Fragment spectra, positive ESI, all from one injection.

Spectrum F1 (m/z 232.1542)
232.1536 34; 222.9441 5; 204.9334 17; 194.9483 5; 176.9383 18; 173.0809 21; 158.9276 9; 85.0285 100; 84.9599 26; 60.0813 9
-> acylcarnitine; CAR 4:0; C11H21NO4; [M+H]+. RT = 78 s.
Peak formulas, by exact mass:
- 232.1536 precursor
- 173.0809 C8H13O4+ (C3H9N lost)
- 85.0285 C4H5O2+
- 60.0813 C3H10N+

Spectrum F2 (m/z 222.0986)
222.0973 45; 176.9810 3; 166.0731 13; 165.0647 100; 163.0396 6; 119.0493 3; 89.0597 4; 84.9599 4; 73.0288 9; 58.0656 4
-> Likely formula C9H11N5O2 ([M+H]+, ion C9H12N5O2+). Likely class: Pteridines and derivatives. RT = 80 s.
Peak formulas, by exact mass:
- 222.0973 precursor
- 166.0731 C6H8N5O+ (C3H4O lost)
- 165.0647 C6H7N5O+•
- 73.0288 C3H5O2+
Chance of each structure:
- Isosepiapterin, CCC(=O)C1=Nc2c([nH]c(N)nc2=O)NC1 as [M+H]+, p=30%
- Dihydrobiopterin, CC(O)C(O)C1=Nc2c([nH]c(N)nc2=O)NC1 as [M+H-H2O]+, p=7%
- something else, p=63%

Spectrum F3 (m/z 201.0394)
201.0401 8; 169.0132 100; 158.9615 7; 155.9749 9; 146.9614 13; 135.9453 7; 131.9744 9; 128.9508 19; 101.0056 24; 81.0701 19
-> Likely formula C8H8O6 ([M+H]+, ion C8H9O6+). RT = 80 s.
Peak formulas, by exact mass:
- 201.0401 precursor
- 169.0132 C7H5O5+ (CH4O lost)
Chance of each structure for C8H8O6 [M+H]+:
- COC(=O)c1cc(O)c(C(=O)OC)o1 (in silico), p=4%
- COC(=O)c1occ(O)c1C(=O)OC (in silico), p=3%
- COC(=O)c1cc(O)oc1C(=O)OC (in silico), p=3%
- something else, p=90%

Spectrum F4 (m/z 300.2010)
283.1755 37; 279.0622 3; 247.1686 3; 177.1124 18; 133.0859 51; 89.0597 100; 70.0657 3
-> C12H26O7, seen as [M+NH4]+; assigned to Hexaethylene glycol, OCCOCCOCCOCCOCCOCCO. Likely class: Organooxygen compounds. RT = 83 s.
Peak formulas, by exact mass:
- 283.1755 C12H27O7+ (NH3 lost)
- 133.0859 C6H13O3+ (*CCOCCOCCO)
- 89.0597 C4H9O2+ (*CCOCCO)
Chance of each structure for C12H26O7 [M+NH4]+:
- Hexaethylene glycol, OCCOCCOCCOCCOCCOCCO, p=94%
- something else, p=6%

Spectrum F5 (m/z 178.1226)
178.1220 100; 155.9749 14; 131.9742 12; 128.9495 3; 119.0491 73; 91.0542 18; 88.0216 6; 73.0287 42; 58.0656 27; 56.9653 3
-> Ion formula C11H16NO+; adduct and structure open. RT = 91 s.
Peak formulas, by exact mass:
- 178.1220 precursor
- 119.0491 C8H7O+ (C3H9N lost)
- 91.0542 C7H7+ (C4H9NO lost)
- 58.0656 C3H8N+
Chance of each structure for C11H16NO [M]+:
- trimethyl(phenacyl)azanium, C[N+](C)(C)CC(=O)c1ccccc1, p=40%
- (2-formylphenyl)methyl-trimethylazanium, C[N+](C)(C)Cc1ccccc1C=O, p=14%
- (3-formylphenyl)methyl-trimethylazanium, C[N+](C)(C)Cc1cccc(C=O)c1, p=10%
- (4-formylphenyl)methyl-trimethylazanium, C[N+](C)(C)Cc1ccc(C=O)cc1, p=3%
- something else, p=33%

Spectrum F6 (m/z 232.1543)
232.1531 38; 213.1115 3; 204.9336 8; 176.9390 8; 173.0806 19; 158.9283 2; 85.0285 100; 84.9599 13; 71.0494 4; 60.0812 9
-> [M+H]+ of CAR 4:0, C11H21NO4 (rule-based lipid annotation). RT = 92 s.
Peak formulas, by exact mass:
- 232.1531 precursor
- 173.0806 C8H13O4+ (C3H9N lost)
- 85.0285 C4H5O2+
- 71.0494 C4H7O+
- 60.0812 C3H10N+

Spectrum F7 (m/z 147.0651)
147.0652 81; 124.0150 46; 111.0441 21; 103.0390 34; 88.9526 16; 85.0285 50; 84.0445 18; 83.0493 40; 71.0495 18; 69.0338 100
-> Ion formula C6H11O4+; adduct and structure open. Possibly formed in the source. RT = 94 s.
Peak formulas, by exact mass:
- 147.0652 precursor
- 111.0441 C6H7O2+ (2 H2O lost)
- 103.0390 C4H7O3+ (C2H4O lost)
- 85.0285 C4H5O2+ (C2H6O2 lost)
- 83.0493 C5H7O+ (CH2O2 + H2O lost)
- 71.0495 C4H7O+ (C2H4O3 lost)
- 69.0338 C4H5O+ (C2H6O3 lost)

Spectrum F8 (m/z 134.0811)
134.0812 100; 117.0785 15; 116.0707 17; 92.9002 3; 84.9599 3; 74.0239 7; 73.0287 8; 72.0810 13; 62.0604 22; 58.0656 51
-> Ion formula C5H12NO3+; adduct and structure open. RT = 98 s.
Peak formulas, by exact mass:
- 134.0812 precursor
- 116.0707 C5H10NO2+ (H2O lost)
- 74.0239 C2H4NO2+ (C3H8O lost)
- 73.0287 C3H5O2+ (C2H7NO lost)
- 72.0810 C4H10N+ (CH2O3 lost)
- 62.0604 C2H8NO+ (C3H4O2 lost)
- 58.0656 C3H8N+ (C2H4O3 lost)

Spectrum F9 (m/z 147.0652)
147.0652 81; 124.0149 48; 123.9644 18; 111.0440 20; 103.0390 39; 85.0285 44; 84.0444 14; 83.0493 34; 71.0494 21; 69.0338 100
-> Ion formula C6H11O4+; adduct and structure open. Possibly formed in the source. RT = 105 s.
Peak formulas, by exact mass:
- 147.0652 precursor
- 111.0440 C6H7O2+ (2 H2O lost)
- 103.0390 C4H7O3+ (C2H4O lost)
- 85.0285 C4H5O2+ (C2H6O2 lost)
- 83.0493 C5H7O+ (CH2O2 + H2O lost)
- 71.0494 C4H7O+ (C2H4O3 lost)
- 69.0338 C4H5O+ (C2H6O3 lost)

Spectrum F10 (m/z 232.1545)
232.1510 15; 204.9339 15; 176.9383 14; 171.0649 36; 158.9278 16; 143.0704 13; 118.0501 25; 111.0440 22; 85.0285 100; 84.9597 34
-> Level 3: CAR 4:0 | C11H21NO4 | [M+H]+. RT = 108 s.
Peak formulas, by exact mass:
- 143.0704 C7H11O3+ (C4H11NO lost)
- 118.0501 C4H8NO3+
- 111.0440 C6H7O2+
- 85.0285 C4H5O2+

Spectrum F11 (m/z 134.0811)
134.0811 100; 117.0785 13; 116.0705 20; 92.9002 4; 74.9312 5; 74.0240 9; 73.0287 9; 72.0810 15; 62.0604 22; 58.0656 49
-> Ion formula C5H12NO3+; adduct and structure open. RT = 109 s.
Peak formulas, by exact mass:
- 134.0811 precursor
- 116.0705 C5H10NO2+ (H2O lost)
- 74.0240 C2H4NO2+ (C3H8O lost)
- 73.0287 C3H5O2+ (C2H7NO lost)
- 72.0810 C4H10N+ (CH2O3 lost)
- 62.0604 C2H8NO+ (C3H4O2 lost)
- 58.0656 C3H8N+ (C2H4O3 lost)

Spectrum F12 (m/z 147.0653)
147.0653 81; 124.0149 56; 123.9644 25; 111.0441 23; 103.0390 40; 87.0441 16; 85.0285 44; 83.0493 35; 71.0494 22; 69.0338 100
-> Ion formula C6H11O4+; adduct and structure open. Possibly formed in the source. RT = 115 s.
Peak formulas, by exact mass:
- 147.0653 precursor
- 111.0441 C6H7O2+ (2 H2O lost)
- 103.0390 C4H7O3+ (C2H4O lost)
- 87.0441 C4H7O2+ (C2H4O2 lost)
- 85.0285 C4H5O2+ (C2H6O2 lost)
- 83.0493 C5H7O+ (CH2O2 + H2O lost)
- 71.0494 C4H7O+ (C2H4O3 lost)
- 69.0338 C4H5O+ (C2H6O3 lost)

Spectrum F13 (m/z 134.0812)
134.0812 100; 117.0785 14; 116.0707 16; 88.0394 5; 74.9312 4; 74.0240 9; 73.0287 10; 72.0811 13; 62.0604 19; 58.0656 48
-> Ion formula C5H12NO3+; adduct and structure open. RT = 119 s.
Peak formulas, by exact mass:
- 134.0812 precursor
- 116.0707 C5H10NO2+ (H2O lost)
- 88.0394 C3H6NO2+ (C2H6O lost)
- 74.0240 C2H4NO2+ (C3H8O lost)
- 73.0287 C3H5O2+ (C2H7NO lost)
- 72.0811 C4H10N+ (CH2O3 lost)
- 62.0604 C2H8NO+ (C3H4O2 lost)
- 58.0656 C3H8N+ (C2H4O3 lost)

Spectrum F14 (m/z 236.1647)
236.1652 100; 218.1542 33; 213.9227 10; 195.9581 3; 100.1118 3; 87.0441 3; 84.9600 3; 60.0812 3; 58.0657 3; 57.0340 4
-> Ion formula C14H22NO2+; adduct and structure open. RT = 119 s.
Peak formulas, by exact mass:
- 236.1652 precursor
- 218.1542 C14H20NO+ (H2O lost)
- 100.1118 C6H14N+
- 87.0441 C4H7O2+
- 60.0812 C3H10N+
- 58.0657 C3H8N+
- 57.0340 C3H5O+

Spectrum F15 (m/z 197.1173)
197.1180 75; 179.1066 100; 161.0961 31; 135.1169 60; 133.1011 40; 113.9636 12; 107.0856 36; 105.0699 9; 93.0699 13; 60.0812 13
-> Level 2: Loliolide | C11H16O3 | [M+H]+ | CC1(C)CC(O)CC2(C)OC(=O)C=C12. Compound class: Organoheterocyclic compounds > Benzofurans. RT = 122 s.
Peak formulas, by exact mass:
- 197.1180 precursor
- 179.1066 C11H15O2+ (H2O lost)
- 161.0961 C11H13O+ (2 H2O lost)
- 135.1169 C10H15+ (CH2O3 lost)
- 133.1011 C10H13+ (CH2O2 + H2O lost)
- 107.0856 C8H11+ (C3H6O3 lost)
- 105.0699 C8H9+ (C3H8O3 lost)
- 93.0699 C7H9+

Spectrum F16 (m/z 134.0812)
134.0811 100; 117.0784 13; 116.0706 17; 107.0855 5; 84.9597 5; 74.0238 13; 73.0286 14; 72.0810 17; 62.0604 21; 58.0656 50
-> Ion formula C5H12NO3+; adduct and structure open. RT = 129 s.
Peak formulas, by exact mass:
- 134.0811 precursor
- 116.0706 C5H10NO2+ (H2O lost)
- 74.0238 C2H4NO2+ (C3H8O lost)
- 73.0286 C3H5O2+ (C2H7NO lost)
- 72.0810 C4H10N+ (CH2O3 lost)
- 62.0604 C2H8NO+ (C3H4O2 lost)
- 58.0656 C3H8N+ (C2H4O3 lost)

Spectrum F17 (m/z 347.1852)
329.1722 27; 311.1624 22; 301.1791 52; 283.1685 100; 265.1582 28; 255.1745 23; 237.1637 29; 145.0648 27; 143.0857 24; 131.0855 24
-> Level 3: related to the [M+H]+ ion of 7beta,18-Dihydroxykaurenolide, C=C1CC23CC1CCC2C1(C)CCCC2(CO)C(=O)OC(C21)C3O, with +O -H2 (+13.9793 Da). Ion C20H27O5+, neutral C20H26O5. The formula is firmer than the structure. RT = 138 s.
Peak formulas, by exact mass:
- 301.1791 C19H25O3+ (CH2O2 lost)
- 283.1685 C19H23O2+ (CH2O2 + H2O lost)
- 265.1582 C19H21O+ (CH6O4 lost)
- 255.1745 C18H23O+ (C2H4O4 lost)
- 145.0648 C10H9O+
- 143.0857 C11H11+

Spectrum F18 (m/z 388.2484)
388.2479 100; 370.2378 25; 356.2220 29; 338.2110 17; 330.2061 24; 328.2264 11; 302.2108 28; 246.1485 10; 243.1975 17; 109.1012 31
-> Tentative composition C23H34NO4+. RT = 145 s.
Peak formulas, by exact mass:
- 388.2479 precursor
- 370.2378 C23H32NO3+ (H2O lost)
- 356.2220 C22H30NO3+ (CH4O lost)
- 338.2110 C22H28NO2+ (CH6O2 lost)
- 330.2061 C20H28NO3+ (C3H6O lost)
- 328.2264 C21H30NO2+ (C2H4O2 lost)
- 302.2108 C19H28NO2+ (C4H6O2 lost)
- 246.1485 C15H20NO2+
- 243.1975 C17H25N+•
- 109.1012 C8H13+

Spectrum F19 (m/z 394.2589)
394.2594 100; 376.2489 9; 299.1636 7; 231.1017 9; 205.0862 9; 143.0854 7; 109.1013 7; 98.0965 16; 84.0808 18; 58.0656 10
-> Ion formula C22H36NO5+; adduct and structure open. RT = 148 s.
Peak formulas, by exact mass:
- 394.2594 precursor
- 376.2489 C22H34NO4+ (H2O lost)
- 299.1636 C19H23O3+ (C3H13NO2 lost)
- 205.0862 C12H13O3+
- 143.0854 C11H11+
- 109.1013 C8H13+
- 98.0965 C6H12N+
- 84.0808 C5H10N+
- 58.0656 C3H8N+

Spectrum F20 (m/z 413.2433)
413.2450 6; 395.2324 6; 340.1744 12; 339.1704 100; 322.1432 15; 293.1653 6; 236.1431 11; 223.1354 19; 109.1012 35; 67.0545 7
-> Likely formula C24H32N2O4 ([M+H]+, ion C24H33N2O4+). RT = 154 s.
Peak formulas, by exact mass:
- 413.2450 precursor
- 395.2324 C24H31N2O3+ (H2O lost)
- 339.1704 C20H23N2O3+ (C4H10O lost)
- 293.1653 C19H21N2O+
- 236.1431 C17H18N+
- 223.1354 C16H17N+•
- 109.1012 C8H13+
- 67.0545 C5H7+

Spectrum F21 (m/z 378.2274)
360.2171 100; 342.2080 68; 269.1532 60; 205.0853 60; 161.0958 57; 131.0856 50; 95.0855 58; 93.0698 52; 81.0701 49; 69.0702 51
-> Tentative composition C21H32NO5+. RT = 157 s.
Peak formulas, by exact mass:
- 360.2171 C21H30NO4+ (H2O lost)
- 342.2080 C21H28NO3+ (2 H2O lost)
- 269.1532 C18H21O2+
- 205.0853 C12H13O3+
- 161.0958 C11H13O+
- 95.0855 C7H11+
- 93.0698 C7H9+
- 81.0701 C6H9+
- 69.0702 C5H9+

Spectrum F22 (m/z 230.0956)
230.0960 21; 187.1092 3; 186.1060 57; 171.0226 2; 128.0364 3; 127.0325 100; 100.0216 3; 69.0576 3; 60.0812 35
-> C9H15N3O2S, seen as [M+H]+. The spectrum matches Ergothioneine, C[N+](C)(C)C(Cc1c[nH]c(=S)[nH]1)C(=O)[O-] (MSI level 2). Isomers are not excluded. (Carboxylic acids and derivatives). RT = 158 s.
Peak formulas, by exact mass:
- 230.0960 precursor
- 186.1060 C8H16N3S+ (CO2 lost)
- 171.0226 C6H7N2O2S+ (C3H9N lost)
- 127.0325 C5H7N2S+
- 100.0216 C4H6NS+
- 60.0812 C3H10N+ protonated trimethylamine

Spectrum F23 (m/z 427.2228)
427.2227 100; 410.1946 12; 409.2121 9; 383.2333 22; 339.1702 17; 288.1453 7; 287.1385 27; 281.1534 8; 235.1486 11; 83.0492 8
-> Ion formula C24H31N2O5+; adduct and structure open. RT = 162 s.
Peak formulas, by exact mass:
- 427.2227 precursor
- 410.1946 C24H28NO5+ (NH3 lost)
- 409.2121 C24H29N2O4+ (H2O lost)
- 383.2333 C23H31N2O3+ (CO2 lost)
- 339.1702 C20H23N2O3+ (C4H8O2 lost)
- 287.1385 C16H19N2O3+
- 281.1534 C19H21O2+
- 235.1486 C18H19+
- 83.0492 C5H7O+

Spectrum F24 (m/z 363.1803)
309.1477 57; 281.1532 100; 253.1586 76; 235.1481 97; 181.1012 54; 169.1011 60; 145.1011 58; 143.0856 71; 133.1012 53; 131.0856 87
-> Likely formula C20H26O6 ([M+H]+, ion C20H27O6+). RT = 170 s.
Peak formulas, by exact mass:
- 309.1477 C20H21O3+ (3 H2O lost)
- 281.1532 C19H21O2+ (CH6O4 lost)
- 253.1586 C18H21O+
- 235.1481 C18H19+
- 181.1012 C14H13+
- 169.1011 C13H13+
- 143.0856 C11H11+
- 133.1012 C10H13+

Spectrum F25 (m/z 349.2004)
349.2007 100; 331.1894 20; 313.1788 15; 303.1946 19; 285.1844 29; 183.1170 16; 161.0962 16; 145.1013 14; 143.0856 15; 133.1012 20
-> Ion formula C20H29O5+; adduct and structure open. RT = 171 s.
Peak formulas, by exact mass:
- 349.2007 precursor
- 331.1894 C20H27O4+ (H2O lost)
- 313.1788 C20H25O3+ (2 H2O lost)
- 303.1946 C19H27O3+ (CH2O2 lost)
- 285.1844 C19H25O2+ (CH2O2 + H2O lost)
- 183.1170 C14H15+
- 161.0962 C11H13O+
- 143.0856 C11H11+
- 133.1012 C10H13+

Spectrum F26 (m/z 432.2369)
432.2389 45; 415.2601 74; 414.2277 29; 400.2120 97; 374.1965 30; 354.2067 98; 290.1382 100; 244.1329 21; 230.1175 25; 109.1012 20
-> Ion formula C24H34NO6+; adduct and structure open. RT = 184 s.
Peak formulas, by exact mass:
- 432.2389 precursor
- 414.2277 C24H32NO5+ (H2O lost)
- 400.2120 C23H30NO5+ (CH4O lost)
- 374.1965 C21H28NO5+ (C3H6O lost)
- 354.2067 C22H28NO3+ (C2H6O3 lost)
- 290.1382 C16H20NO4+
- 244.1329 C15H18NO2+
- 230.1175 C14H16NO2+
- 109.1012 C8H13+

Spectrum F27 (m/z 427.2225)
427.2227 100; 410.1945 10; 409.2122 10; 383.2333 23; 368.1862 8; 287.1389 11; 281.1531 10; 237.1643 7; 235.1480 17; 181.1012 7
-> Ion formula C24H31N2O5+; adduct and structure open. RT = 186 s.
Peak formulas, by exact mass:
- 427.2227 precursor
- 410.1945 C24H28NO5+ (NH3 lost)
- 409.2122 C24H29N2O4+ (H2O lost)
- 383.2333 C23H31N2O3+ (CO2 lost)
- 368.1862 C22H26NO4+ (C2H5NO lost)
- 287.1389 C16H19N2O3+
- 281.1531 C19H21O2+
- 237.1643 C18H21+
- 235.1480 C18H19+
- 181.1012 C14H13+

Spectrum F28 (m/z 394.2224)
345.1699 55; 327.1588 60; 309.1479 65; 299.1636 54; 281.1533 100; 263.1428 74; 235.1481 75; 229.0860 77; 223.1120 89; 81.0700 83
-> Likely formula C21H28O6 ([M+NH4]+, ion C21H32NO6+). RT = 189 s.
Peak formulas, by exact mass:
- 345.1699 C20H25O5+ (CH7NO lost)
- 327.1588 C20H23O4+ (CH9NO2 lost)
- 309.1479 C20H21O3+ (CH11NO3 lost)
- 299.1636 C19H23O3+ (C2H9NO3 lost)
- 281.1533 C19H21O2+
- 263.1428 C19H19O+
- 235.1481 C18H19+
- 81.0700 C6H9+

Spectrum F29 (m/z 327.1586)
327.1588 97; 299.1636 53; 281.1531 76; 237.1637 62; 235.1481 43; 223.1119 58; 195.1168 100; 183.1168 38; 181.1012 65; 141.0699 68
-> Ion formula C20H23O4+; adduct and structure open. RT = 191 s.
Peak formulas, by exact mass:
- 327.1588 precursor
- 299.1636 C19H23O3+ (CO lost)
- 281.1531 C19H21O2+ (CH2O2 lost)
- 237.1637 C18H21+ (C2H2O4 lost)
- 235.1481 C18H19+ (C2H4O4 lost)
- 223.1119 C16H15O+
- 195.1168 C15H15+
- 183.1168 C14H15+
- 181.1012 C14H13+
- 141.0699 C11H9+

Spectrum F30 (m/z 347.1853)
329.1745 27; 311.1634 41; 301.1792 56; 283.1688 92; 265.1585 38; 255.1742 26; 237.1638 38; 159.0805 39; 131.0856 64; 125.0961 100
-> Ion formula C20H27O5+; adduct and structure open. RT = 191 s.
Peak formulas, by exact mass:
- 329.1745 C20H25O4+ (H2O lost)
- 311.1634 C20H23O3+ (2 H2O lost)
- 301.1792 C19H25O3+ (CH2O2 lost)
- 283.1688 C19H23O2+ (CH2O2 + H2O lost)
- 265.1585 C19H21O+ (CH6O4 lost)
- 255.1742 C18H23O+ (C2H4O4 lost)
- 237.1638 C18H21+
- 159.0805 C11H11O+
- 125.0961 C8H13O+

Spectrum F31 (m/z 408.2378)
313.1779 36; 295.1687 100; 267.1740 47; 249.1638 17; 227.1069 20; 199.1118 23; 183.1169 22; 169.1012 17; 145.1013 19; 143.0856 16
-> Likely formula C22H30O6 ([M+NH4]+, ion C22H34NO6+). RT = 192 s.
Peak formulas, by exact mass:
- 295.1687 C20H23O2+
- 267.1740 C19H23O+
- 249.1638 C19H21+
- 199.1118 C14H15O+
- 183.1169 C14H15+
- 169.1012 C13H13+
- 143.0856 C11H11+

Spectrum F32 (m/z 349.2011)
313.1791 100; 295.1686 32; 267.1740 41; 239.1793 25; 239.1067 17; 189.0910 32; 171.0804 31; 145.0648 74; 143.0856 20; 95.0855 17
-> Ion formula C20H29O5+; adduct and structure open. RT = 193 s.
Peak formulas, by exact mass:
- 313.1791 C20H25O3+ (2 H2O lost)
- 295.1686 C20H23O2+ (3 H2O lost)
- 267.1740 C19H23O+ (CH6O4 lost)
- 239.1793 C18H23+
- 189.0910 C12H13O2+
- 171.0804 C12H11O+
- 145.0648 C10H9O+
- 143.0856 C11H11+
- 95.0855 C7H11+

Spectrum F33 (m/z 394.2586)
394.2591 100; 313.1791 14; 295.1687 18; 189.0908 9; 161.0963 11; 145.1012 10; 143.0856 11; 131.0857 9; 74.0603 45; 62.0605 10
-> Tentative composition C22H36NO5+. RT = 194 s.
Peak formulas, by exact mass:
- 394.2591 precursor
- 313.1791 C20H25O3+ (C2H11NO2 lost)
- 295.1687 C20H23O2+ (C2H13NO3 lost)
- 189.0908 C12H13O2+
- 161.0963 C11H13O+
- 143.0856 C11H11+
- 74.0603 C3H8NO+
- 62.0605 C2H8NO+

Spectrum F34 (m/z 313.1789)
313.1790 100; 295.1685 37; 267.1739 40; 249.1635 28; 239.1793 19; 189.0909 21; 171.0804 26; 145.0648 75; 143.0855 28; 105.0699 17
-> Ion formula C20H25O3+; adduct and structure open. RT = 197 s.
Peak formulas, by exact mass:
- 313.1790 precursor
- 295.1685 C20H23O2+ (H2O lost)
- 267.1739 C19H23O+ (CH2O2 lost)
- 249.1635 C19H21+ (CH2O2 + H2O lost)
- 239.1793 C18H23+ (C2H2O3 lost)
- 189.0909 C12H13O2+
- 171.0804 C12H11O+
- 145.0648 C10H9O+
- 143.0855 C11H11+
- 105.0699 C8H9+

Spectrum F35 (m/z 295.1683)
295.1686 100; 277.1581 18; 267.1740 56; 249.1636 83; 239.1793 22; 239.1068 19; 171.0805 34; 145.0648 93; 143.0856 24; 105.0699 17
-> Ion formula C20H23O2+; adduct and structure open. RT = 199 s.
Peak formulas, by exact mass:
- 295.1686 precursor
- 277.1581 C20H21O+ (H2O lost)
- 267.1740 C19H23O+ (CO lost)
- 249.1636 C19H21+ (CH2O2 lost)
- 239.1793 C18H23+ (C2O2 lost)
- 239.1068 C16H15O2+ (C4H8 lost)
- 171.0805 C12H11O+
- 145.0648 C10H9O+
- 143.0856 C11H11+
- 105.0699 C8H9+

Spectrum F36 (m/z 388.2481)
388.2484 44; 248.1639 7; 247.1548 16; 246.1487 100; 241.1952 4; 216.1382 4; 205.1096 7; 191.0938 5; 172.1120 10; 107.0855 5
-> Tentative composition C23H34NO4+. RT = 199 s.
Peak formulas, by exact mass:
- 388.2484 precursor
- 248.1639 C15H22NO2+
- 246.1487 C15H20NO2+
- 172.1120 C12H14N+
- 107.0855 C8H11+

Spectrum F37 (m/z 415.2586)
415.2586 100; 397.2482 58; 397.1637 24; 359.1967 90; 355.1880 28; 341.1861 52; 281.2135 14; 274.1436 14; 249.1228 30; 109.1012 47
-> Likely formula C24H34N2O4 ([M+H]+, ion C24H35N2O4+). RT = 203 s.
Peak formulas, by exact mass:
- 415.2586 precursor
- 397.2482 C24H33N2O3+ (H2O lost)
- 359.1967 C20H27N2O4+ (C4H8 lost)
- 341.1861 C20H25N2O3+ (C4H10O lost)
- 281.2135 C20H27N+•
- 274.1436 C16H20NO3+
- 249.1228 C13H17N2O3+
- 109.1012 C8H13+

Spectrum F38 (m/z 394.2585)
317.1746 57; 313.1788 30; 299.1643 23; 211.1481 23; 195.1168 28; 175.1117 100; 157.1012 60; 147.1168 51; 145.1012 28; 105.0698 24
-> Likely formula C22H32O5 ([M+NH4]+, ion C22H36NO5+). RT = 206 s.
Peak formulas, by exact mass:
- 317.1746 C19H25O4+ (C3H11NO lost)
- 313.1788 C20H25O3+ (C2H11NO2 lost)
- 299.1643 C19H23O3+ (C3H13NO2 lost)
- 211.1481 C16H19+
- 195.1168 C15H15+
- 175.1117 C12H15O+
- 157.1012 C12H13+
- 147.1168 C11H15+
- 105.0698 C8H9+

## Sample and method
Source given for the study: environmental samples
Mass spectrometer: Q Exactive
Preparation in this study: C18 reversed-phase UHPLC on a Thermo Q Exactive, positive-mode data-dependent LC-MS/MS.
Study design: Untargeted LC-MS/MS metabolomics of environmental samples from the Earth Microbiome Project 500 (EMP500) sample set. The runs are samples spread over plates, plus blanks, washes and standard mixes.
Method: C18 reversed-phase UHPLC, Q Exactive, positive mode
Dataset: EMP 500 Metabolomics
MassIVE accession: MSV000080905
